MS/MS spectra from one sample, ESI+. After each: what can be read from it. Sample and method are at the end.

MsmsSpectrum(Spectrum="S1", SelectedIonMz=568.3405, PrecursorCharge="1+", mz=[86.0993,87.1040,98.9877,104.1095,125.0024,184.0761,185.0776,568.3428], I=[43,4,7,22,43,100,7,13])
[M+H]+ of LPC 22:6, C30H50NO7P; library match, given at the level the spectrum supports. The chain is known only by its carbons and double bonds. Belongs to lysophosphatidylcholine. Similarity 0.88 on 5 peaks. Retention 2.7 min.
Annotated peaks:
184.0761 C12H10NO+
568.3428 C30H51NO7P+ precursor

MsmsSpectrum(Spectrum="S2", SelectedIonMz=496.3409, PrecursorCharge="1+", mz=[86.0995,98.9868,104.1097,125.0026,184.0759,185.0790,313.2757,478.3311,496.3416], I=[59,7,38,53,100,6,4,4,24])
LPC 16:0, C24H51NO7P, [M]+ (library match). Class: lysophosphatidylcholine. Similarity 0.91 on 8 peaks. Retention 2.7 min.
Annotated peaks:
184.0759 C12H10NO+
313.2757 C19H37O3+
478.3311 C24H49NO6P+ (H2O lost)
496.3416 C24H51NO7P+ precursor

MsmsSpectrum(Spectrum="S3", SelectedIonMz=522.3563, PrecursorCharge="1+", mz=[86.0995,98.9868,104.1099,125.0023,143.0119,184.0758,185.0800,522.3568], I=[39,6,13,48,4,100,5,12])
Composition C26H53NO7P+; not identified further. Class: Glycerophospholipids. Retention 2.7 min.
Annotated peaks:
184.0758 C12H10NO+
522.3568 C26H53NO7P+ precursor

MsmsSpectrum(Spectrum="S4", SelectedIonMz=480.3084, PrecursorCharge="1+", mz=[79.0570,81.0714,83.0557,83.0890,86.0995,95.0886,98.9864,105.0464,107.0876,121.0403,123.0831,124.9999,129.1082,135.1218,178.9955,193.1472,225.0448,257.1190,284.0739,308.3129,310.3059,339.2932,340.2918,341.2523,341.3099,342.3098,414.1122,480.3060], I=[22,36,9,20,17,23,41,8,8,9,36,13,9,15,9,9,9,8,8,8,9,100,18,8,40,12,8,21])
[M+H]+ of LPE 18:1, C23H46NO7P (rule-based lipid annotation). Double-bond position and branching are not determined. Retention 2.8 min.
Annotated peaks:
257.1190 C16H17O3+
480.3060 C23H47NO7P+ precursor

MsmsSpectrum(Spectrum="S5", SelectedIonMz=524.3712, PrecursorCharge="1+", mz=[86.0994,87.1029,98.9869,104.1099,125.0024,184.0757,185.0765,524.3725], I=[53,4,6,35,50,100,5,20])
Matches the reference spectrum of LPC 18:0: C26H54NO7P, ion [M+H]+. Alternative with the same formula: LPC 18:0 or its isomer PC O-18:0. Compound class: lysophosphatidylcholine. Retention 2.9 min.
Annotated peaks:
184.0757 C12H10NO+
524.3725 C26H55NO7P+ precursor

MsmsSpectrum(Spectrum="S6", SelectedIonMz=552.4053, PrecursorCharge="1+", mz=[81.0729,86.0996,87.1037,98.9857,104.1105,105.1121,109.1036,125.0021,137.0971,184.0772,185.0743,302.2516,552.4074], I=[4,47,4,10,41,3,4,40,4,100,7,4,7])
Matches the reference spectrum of LPC 20:0: C28H58NO7P, ion [M+H]+. Branching and the place of the chain on the backbone are not determined. Compound class: lysophosphatidylcholine. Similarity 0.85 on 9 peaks. Retention 3.1 min.
Annotated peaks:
184.0772 C12H10NO+
552.4074 C28H59NO7P+ precursor

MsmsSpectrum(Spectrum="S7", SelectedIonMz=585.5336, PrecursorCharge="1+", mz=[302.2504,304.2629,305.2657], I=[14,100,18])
Composition C36H70N2NaO2+; not identified further. Retention 3.4 min.
Annotated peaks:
302.2504 C20H32NO+

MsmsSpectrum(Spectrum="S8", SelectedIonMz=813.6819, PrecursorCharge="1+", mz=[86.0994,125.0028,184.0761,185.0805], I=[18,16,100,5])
[M+H]+ of SM 42:2;O2, C47H93N2O6P. Retention 3.7 min.
Annotated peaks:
184.0761 C12H10NO+

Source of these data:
Organism: Mus musculus
Instrument: maXis
Sample metadata: material: ear tissue
Dataset: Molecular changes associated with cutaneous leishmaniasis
